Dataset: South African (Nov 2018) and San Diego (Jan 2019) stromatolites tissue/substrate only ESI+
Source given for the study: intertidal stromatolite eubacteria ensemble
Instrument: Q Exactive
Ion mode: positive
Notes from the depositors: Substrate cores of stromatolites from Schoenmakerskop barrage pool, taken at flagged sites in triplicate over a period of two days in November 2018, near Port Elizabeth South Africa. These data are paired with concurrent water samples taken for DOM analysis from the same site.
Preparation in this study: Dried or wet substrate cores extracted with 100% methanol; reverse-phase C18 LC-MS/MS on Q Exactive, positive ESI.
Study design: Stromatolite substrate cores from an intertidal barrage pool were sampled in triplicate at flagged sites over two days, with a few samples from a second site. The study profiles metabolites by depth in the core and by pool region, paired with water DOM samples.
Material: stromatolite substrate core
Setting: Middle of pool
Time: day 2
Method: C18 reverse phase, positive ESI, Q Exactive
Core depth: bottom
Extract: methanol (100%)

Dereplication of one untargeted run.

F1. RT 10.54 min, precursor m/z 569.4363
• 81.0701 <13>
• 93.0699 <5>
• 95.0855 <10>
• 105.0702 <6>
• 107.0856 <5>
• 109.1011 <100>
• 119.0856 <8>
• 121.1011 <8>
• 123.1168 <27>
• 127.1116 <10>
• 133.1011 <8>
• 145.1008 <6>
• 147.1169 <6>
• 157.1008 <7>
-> Composition C40H57O2+; not identified further. Class: Prenol lipids. (p = 1.00).
Peak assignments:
  157.1008 C12H13+
  147.1169 C11H15+
  145.1008 C11H13+
  133.1011 C10H13+
  127.1116 C8H15O+
  123.1168 C9H15+
  121.1011 C9H13+
  119.0856 C9H11+
  109.1011 C8H13+
  107.0856 C8H11+
  105.0702 C8H9+
  95.0855 C7H11+
  93.0699 C7H9+
  81.0701 C6H9+

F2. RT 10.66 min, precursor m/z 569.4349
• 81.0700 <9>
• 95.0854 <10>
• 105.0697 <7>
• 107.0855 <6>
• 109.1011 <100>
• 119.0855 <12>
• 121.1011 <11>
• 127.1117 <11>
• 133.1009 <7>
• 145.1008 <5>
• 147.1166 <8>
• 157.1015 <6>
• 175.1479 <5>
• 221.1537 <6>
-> Composition C40H57O2+; not identified further. Class: Prenol lipids. (p = 1.00).
Peak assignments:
  221.1537 C14H21O2+
  175.1479 C13H19+
  157.1015 C12H13+
  147.1166 C11H15+
  145.1008 C11H13+
  133.1009 C10H13+
  127.1117 C8H15O+
  121.1011 C9H13+
  119.0855 C9H11+
  109.1011 C8H13+
  107.0855 C8H11+
  105.0697 C8H9+
  95.0854 C7H11+
  81.0700 C6H9+

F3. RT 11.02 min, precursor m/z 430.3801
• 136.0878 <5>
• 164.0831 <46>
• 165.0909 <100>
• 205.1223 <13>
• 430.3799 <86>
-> No confident match or formula.

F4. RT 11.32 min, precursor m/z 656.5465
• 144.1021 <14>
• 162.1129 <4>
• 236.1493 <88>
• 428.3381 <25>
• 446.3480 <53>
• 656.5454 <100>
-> [M+H]+ of DGTS 28:0, C38H73NO7 (rule-based lipid annotation).
Peak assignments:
  656.5454 precursor
  446.3480 C24H48NO6+
  428.3381 C24H46NO5+
  236.1493 C10H22NO5+
  162.1129 C7H16NO3+
  144.1021 C7H14NO2+

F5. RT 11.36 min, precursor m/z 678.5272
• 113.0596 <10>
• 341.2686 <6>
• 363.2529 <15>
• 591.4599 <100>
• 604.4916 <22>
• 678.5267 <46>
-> Tentative composition C38H73NNaO7+.
Peak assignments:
  678.5267 precursor
  363.2529 C22H35O4+
  341.2686 C20H37O4+
  113.0596 C6H9O2+

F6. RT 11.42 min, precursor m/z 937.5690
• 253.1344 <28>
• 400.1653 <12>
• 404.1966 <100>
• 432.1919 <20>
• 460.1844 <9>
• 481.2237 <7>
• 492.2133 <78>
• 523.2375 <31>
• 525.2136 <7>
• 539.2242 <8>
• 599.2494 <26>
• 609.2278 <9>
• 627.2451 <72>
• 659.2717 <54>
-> Unknown.

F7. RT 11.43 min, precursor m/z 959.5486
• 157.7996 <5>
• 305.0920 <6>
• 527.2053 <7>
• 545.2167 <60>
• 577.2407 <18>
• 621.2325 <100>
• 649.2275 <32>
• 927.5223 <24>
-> No annotation.

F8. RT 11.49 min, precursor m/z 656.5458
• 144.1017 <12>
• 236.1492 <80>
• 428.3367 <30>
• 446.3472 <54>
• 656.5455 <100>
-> Fragments are those of a DGTS or DGTA betaine lipid. Mass fits DGTS 28:0, C38H73NO7, as [M+H]+.
Peak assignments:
  656.5455 precursor
  446.3472 C24H48NO6+
  428.3367 C24H46NO5+
  236.1492 C10H22NO5+
  144.1017 C7H14NO2+

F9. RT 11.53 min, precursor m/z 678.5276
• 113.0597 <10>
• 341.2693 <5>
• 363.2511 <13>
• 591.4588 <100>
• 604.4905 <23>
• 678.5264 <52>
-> Tentative composition C38H73NNaO7+.
Peak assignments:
  678.5264 precursor
  604.4905 C35H67NNaO5+ (C3H6O2 lost)
  591.4588 C34H64NaO6+ (C4H9NO lost)
  363.2511 C20H36NaO4+
  341.2693 C20H37O4+
  113.0597 C6H9O2+

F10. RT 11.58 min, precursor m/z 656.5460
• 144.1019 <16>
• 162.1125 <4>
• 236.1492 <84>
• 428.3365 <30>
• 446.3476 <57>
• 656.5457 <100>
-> Lipid: DGTS 28:0 (C38H73NO7, [M+H]+).
Peak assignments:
  656.5457 precursor
  446.3476 C24H48NO6+
  428.3365 C24H46NO5+
  236.1492 C10H22NO5+
  162.1125 C7H16NO3+
  144.1019 C7H14NO2+

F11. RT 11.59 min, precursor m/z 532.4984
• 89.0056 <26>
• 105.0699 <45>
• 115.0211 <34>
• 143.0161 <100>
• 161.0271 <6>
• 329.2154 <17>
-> No confident match or formula.

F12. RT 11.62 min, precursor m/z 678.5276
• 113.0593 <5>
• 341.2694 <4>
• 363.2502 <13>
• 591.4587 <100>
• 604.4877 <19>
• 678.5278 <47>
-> Tentative composition C38H73NNaO7+.
Peak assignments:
  678.5278 precursor
  591.4587 C34H64NaO6+ (C4H9NO lost)
  363.2502 C20H36NaO4+
  341.2694 C20H37O4+
  113.0593 C6H9O2+
